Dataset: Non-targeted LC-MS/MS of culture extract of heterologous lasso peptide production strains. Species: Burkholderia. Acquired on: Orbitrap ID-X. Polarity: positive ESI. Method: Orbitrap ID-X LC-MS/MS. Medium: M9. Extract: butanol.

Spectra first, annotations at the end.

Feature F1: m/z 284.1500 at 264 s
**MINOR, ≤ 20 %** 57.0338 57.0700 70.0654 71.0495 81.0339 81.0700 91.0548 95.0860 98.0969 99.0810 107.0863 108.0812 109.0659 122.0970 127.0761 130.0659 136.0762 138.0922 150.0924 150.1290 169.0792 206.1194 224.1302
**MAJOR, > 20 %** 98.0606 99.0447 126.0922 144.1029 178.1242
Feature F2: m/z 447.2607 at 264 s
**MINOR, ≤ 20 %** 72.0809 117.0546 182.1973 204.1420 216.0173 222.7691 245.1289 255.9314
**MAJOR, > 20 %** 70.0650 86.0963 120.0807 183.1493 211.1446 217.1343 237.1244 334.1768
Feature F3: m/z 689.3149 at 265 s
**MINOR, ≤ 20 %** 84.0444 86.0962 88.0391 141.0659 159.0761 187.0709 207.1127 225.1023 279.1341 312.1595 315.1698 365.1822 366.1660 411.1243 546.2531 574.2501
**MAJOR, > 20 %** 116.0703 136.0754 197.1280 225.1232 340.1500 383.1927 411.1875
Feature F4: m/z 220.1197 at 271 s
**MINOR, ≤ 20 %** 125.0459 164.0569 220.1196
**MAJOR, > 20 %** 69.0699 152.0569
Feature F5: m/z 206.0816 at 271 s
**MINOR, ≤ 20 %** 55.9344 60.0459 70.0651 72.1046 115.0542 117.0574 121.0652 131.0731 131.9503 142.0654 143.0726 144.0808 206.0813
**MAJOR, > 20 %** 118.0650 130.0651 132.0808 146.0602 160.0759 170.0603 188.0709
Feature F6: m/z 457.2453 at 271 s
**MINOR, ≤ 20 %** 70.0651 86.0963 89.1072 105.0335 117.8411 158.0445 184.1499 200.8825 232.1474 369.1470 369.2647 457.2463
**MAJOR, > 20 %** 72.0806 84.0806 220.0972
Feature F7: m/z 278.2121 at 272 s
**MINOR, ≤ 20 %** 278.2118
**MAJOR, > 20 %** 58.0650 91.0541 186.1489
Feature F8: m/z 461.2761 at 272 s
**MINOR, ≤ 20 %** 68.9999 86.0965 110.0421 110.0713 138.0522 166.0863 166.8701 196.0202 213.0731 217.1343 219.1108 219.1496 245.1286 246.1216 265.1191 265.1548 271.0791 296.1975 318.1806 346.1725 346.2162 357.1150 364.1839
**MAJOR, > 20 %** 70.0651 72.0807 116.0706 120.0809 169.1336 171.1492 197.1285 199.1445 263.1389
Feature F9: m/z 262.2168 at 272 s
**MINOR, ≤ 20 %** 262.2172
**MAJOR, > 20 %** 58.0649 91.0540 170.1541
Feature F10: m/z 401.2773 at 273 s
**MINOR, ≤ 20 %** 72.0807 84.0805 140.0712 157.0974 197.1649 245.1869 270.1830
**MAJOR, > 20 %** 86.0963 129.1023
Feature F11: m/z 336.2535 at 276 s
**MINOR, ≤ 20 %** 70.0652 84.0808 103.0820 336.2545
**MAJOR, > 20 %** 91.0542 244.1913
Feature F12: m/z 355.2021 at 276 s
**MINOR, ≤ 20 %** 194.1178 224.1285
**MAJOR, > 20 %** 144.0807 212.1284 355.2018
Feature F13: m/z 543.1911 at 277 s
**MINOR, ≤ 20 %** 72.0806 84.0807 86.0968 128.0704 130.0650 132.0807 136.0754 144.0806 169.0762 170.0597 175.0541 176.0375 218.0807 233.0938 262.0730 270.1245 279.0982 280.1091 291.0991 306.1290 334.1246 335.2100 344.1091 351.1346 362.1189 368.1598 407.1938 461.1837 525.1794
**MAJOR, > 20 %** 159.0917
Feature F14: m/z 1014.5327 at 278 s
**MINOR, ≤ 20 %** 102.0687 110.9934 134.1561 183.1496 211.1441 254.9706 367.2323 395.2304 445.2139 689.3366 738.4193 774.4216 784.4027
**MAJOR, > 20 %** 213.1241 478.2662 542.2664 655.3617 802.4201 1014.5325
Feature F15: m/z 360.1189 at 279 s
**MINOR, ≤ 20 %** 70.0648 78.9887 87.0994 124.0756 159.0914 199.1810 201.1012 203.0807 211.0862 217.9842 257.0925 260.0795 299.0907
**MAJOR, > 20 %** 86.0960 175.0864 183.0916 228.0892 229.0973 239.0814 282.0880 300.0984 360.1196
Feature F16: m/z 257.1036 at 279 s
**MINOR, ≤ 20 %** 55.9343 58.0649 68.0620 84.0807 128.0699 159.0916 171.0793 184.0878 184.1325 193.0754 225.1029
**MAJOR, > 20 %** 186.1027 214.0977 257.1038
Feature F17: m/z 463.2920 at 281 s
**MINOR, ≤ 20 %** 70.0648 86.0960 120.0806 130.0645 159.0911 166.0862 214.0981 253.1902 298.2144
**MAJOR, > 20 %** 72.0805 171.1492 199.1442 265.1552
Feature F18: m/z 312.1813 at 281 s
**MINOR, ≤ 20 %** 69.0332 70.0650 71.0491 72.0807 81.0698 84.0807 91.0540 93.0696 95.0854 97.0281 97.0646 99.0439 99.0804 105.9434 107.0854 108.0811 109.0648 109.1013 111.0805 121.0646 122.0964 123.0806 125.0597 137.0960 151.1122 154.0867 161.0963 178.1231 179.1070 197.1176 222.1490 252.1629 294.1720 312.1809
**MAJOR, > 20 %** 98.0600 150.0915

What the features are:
F1 (284.1500): Ion formula C14H22NO5+; adduct and structure open.
Assigned peaks: 57.0338 C3H5O+ | 70.0654 C4H8N+ | 71.0495 C4H7O+ | 81.0339 C5H5O+ | 81.0700 C6H9+ | 91.0548 C7H7+ | 95.0860 C7H11+ | 98.0606 C5H8NO+ | 98.0969 C6H12N+ | 99.0447 C5H7O2+ | 99.0810 C6H11O+ | 108.0812 C7H10N+ | 122.0970 C8H12N+ | 126.0922 C7H12NO+ | 127.0761 C7H11O2+ | 130.0659 C9H8N+ | 138.0922 C8H12NO+
F2 (447.2607): Likely formula C23H34N4O5 ([M+H]+, ion C23H35N4O5+). Likely class: Polypeptides. Confidence 0.96.
Structure candidates for C23H34N4O5 [M+H]+, most likely first: CC(C)CC(NC(=O)C1CCCN1C(=O)C(N)Cc1ccccc1)C(=O)NC(C)C(=O)O (in silico), p=0.15 | CCC(C)C(NC(=O)C1CCCN1C(=O)C(N)Cc1ccccc1)C(=O)NC(C)C(=O)O (in silico), p=0.05 | none of these, p=0.80
Assigned peaks: 70.0650 C4H8N+ | 72.0809 C4H10N+ | 86.0963 C5H12N+ | 117.0546 C5H9O3+ | 120.0807 C8H10N+ | 183.1493 C10H19N2O+ | 211.1446 C11H19N2O2+ | 217.1343 C13H17N2O+ | 245.1289 C14H17N2O2+ | 334.1768 C17H24N3O4+
F3 (689.3149): Likely formula C32H44N6O11 ([M+H]+, ion C32H45N6O11+). Likely class: Polypeptides.
Assigned peaks: 88.0391 C3H6NO2+ | 116.0703 C5H10NO2+ | 136.0754 C8H10NO+ | 141.0659 C6H9N2O2+ | 197.1280 C10H17N2O2+ | 225.1232 C11H17N2O3+ | 340.1500 C15H22N3O6+ | 366.1660 C17H24N3O6+ | 574.2501 C27H36N5O9+
F4 (220.1197): Ion formula C10H14N5O+; adduct and structure open. Confidence 1.00.
Assigned peaks: 69.0699 C5H9+ | 152.0569 C5H6N5O+ | 164.0569 C6H6N5O+ | 220.1196 C10H14N5O+ (precursor)
F5 (206.0816): [M+H]+ of Indolelactic acid (C11H11NO3); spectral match. O=C(O)C(O)Cc1c[nH]c2ccccc12. Belongs to Indoles and derivatives.
Assigned peaks: 115.0542 C9H7+ | 118.0650 C8H8N+ from *c1c[nH]c2ccccc12 | 130.0651 C9H8N+ indolylmethyl (quinolinium) | 132.0808 C9H10N+ from *Cc1c[nH]c2ccccc12 | 142.0654 C10H8N+ | 144.0808 C10H10N+ | 146.0602 C9H8NO+ | 160.0759 C10H10NO+ | 170.0603 C11H8NO+ | 188.0709 C11H10NO2+ | 206.0813 C11H12NO3+ (precursor)
F6 (457.2453): Likely formula C24H32N4O5 ([M+H]+, ion C24H33N4O5+). Likely class: Benzene and substituted derivatives. Confidence 0.93.
Assigned peaks: 70.0651 C4H8N+ | 72.0806 C4H10N+ | 84.0806 C5H10N+ | 86.0963 C5H12N+ | 89.1072 C4H13N2+ | 105.0335 C7H5O+ | 158.0445 C6H8NO4+ | 220.0972 C12H14NO3+ | 369.2647 C22H33N4O+ | 457.2463 C24H33N4O5+ (precursor)
F7 (278.2121): Likely formula C17H28NO2 ([M]+, ion C17H28NO2+). Likely class: Benzene and substituted derivatives. Confidence 0.91.
Structure candidates for C17H28NO2 [M]+, most likely first: C[N+](C)(CCCCCCCC(=O)O)Cc1ccccc1 (in silico), p=0.24 | none of these, p=0.76
Assigned peaks: 58.0650 C3H8N+ | 91.0541 C7H7+ | 186.1489 C10H20NO2+ | 278.2118 C17H28NO2+ (precursor)
F8 (461.2761): Likely formula C24H36N4O5 ([M+H]+, ion C24H37N4O5+). Likely class: Polypeptides. Confidence 1.00.
Assigned peaks: 70.0651 C4H8N+ | 72.0807 C4H10N+ | 116.0706 C5H10NO2+ | 120.0809 C8H10N+ | 166.0863 C9H12NO2+ | 169.1336 C9H17N2O+ | 171.1492 C9H19N2O+ | 197.1285 C10H17N2O2+ | 199.1445 C10H19N2O2+ | 217.1343 C13H17N2O+ | 245.1286 C14H17N2O2+ | 263.1389 C14H19N2O3+ | 265.1548 C14H21N2O3+ | 296.1975 C15H26N3O3+
F9 (262.2168): Ion formula C17H28NO+; adduct and structure open. Likely class: Benzene and substituted derivatives.
Assigned peaks: 58.0649 C3H8N+ | 91.0540 C7H7+ | 170.1541 C10H20NO+ | 262.2172 C17H28NO+ (precursor)
F10 (401.2773): Likely formula C19H36N4O5 ([M+H]+, ion C19H37N4O5+). Likely class: Polypeptides. Confidence 0.96.
Structure candidates for C19H36N4O5 [M+H]+, most likely first: CC(C)CC(NC(=O)C(CC(C)C)NC(=O)C(NC(=O)CN)C(C)C)C(=O)O (in silico), p=0.09 | CCC(C)C(NC(=O)C(NC(=O)CN)C(C)C)C(=O)NC(CC(C)C)C(=O)O (in silico), p=0.03 | none of these, p=0.88
Assigned peaks: 72.0807 C4H10N+ | 86.0963 C5H12N+ | 129.1023 C6H13N2O+ | 157.0974 C7H13N2O2+ | 245.1869 C12H25N2O3+
F11 (336.2535): Ion formula C20H34NO3+; adduct and structure open. Likely class: Benzene and substituted derivatives. Confidence 0.98.
Assigned peaks: 70.0652 C4H8N+ | 84.0808 C5H10N+ | 91.0542 C7H7+ | 244.1913 C13H26NO3+ | 336.2545 C20H34NO3+ (precursor)
F12 (355.2021): [M+H]+ of Yohimbine (C21H26N2O3); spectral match. COC(=O)C1C(O)CCC2CN3CCc4c([nH]c5ccccc45)C3CC21. Belongs to Alkaloids and derivatives > Yohimbine alkaloids.
Assigned peaks: 144.0807 C10H10N+ | 194.1178 C11H16NO2+ | 212.1284 C11H18NO3+ | 224.1285 C12H18NO3+ | 355.2018 C21H27N2O3+ (precursor)
F13 (543.1911): Likely formula C26H30N4O7S ([M+H]+, ion C26H31N4O7S+). Likely class: Polypeptides. Confidence 0.97.
Structure candidates for C26H30N4O7S [M+H]+, most likely first: CS(=O)CCC(NC=O)C(=O)NC(Cc1c[nH]c2ccccc12)C(=O)NC(Cc1ccc(O)cc1)C(=O)O (in silico), p=0.16 | none of these, p=0.84
Assigned peaks: 72.0806 C4H10N+ | 84.0807 C5H10N+ | 86.0968 C5H12N+ | 130.0650 C9H8N+ | 136.0754 C8H10NO+ | 144.0806 C10H10N+ | 159.0917 C10H11N2+ | 176.0375 C6H10NO3S+
F14 (1014.5327): Unknown.
F15 (360.1189): Ion formula C17H18N3O6+; adduct and structure open. This ion alone may not settle the call. Confidence 0.91.
Assigned peaks: 70.0648 C4H8N+ | 86.0960 C5H12N+ | 124.0756 C7H10NO+ | 159.0914 C10H11N2+ | 175.0864 C10H11N2O+ | 183.0916 C12H11N2+ | 203.0807 C11H11N2O2+ | 211.0862 C13H11N2O+ | 228.0892 C13H12N2O2+• | 229.0973 C13H13N2O2+ | 239.0814 C14H11N2O2+ | 257.0925 C14H13N2O3+ | 282.0880 C15H12N3O3+ | 300.0984 C15H14N3O4+ | 360.1196 C17H18N3O6+ (precursor)
F16 (257.1036): Ion formula C13H13N4O2+; adduct and structure open. Likely class: Pteridines and derivatives.
Assigned peaks: 58.0649 C3H8N+ | 159.0916 C10H11N2+ | 171.0793 C10H9N3+• | 186.1027 C11H12N3+ | 214.0977 C12H12N3O+ | 257.1038 C13H13N4O2+ (precursor)
F17 (463.2920): Likely formula C24H38N4O5 ([M+H]+, ion C24H39N4O5+). Likely class: Polypeptides.
Structure candidates for C24H38N4O5 [M+H]+, most likely first: CC(C)C(N)C(=O)NC(C(=O)NC(C(=O)NC(Cc1ccccc1)C(=O)O)C(C)C)C(C)C (in silico), p=0.13 | none of these, p=0.87
Assigned peaks: 72.0805 C4H10N+ | 120.0806 C8H10N+ | 166.0862 C9H12NO2+ | 171.1492 C9H19N2O+ | 199.1442 C10H19N2O2+ | 265.1552 C14H21N2O3+
F18 (312.1813): Ion formula C16H26NO5+; adduct and structure open.
Assigned peaks: 69.0332 C4H5O+ | 70.0650 C4H8N+ | 71.0491 C4H7O+ | 72.0807 C4H10N+ | 81.0698 C6H9+ | 84.0807 C5H10N+ | 93.0696 C7H9+ | 95.0854 C7H11+ | 97.0281 C5H5O2+ | 97.0646 C6H9O+ | 98.0600 C5H8NO+ | 99.0439 C5H7O2+ | 99.0804 C6H11O+ | 107.0854 C8H11+ | 108.0811 C7H10N+ | 109.0648 C7H9O+ | 109.1013 C8H13+ | 111.0805 C7H11O+ | 121.0646 C8H9O+ | 122.0964 C8H12N+ | 123.0806 C8H11O+ | 125.0597 C7H9O2+ | 137.0960 C9H13O+ | 150.0915 C9H12NO+ | 151.1122 C10H15O+ | 154.0867 C8H12NO2+ | 161.0963 C11H13O+ | 178.1231 C11H16NO+ | 179.1070 C11H15O2+ | 197.1176 C11H17O3+ | 222.1490 C13H20NO2+ | 312.1809 C16H26NO5+ (precursor)
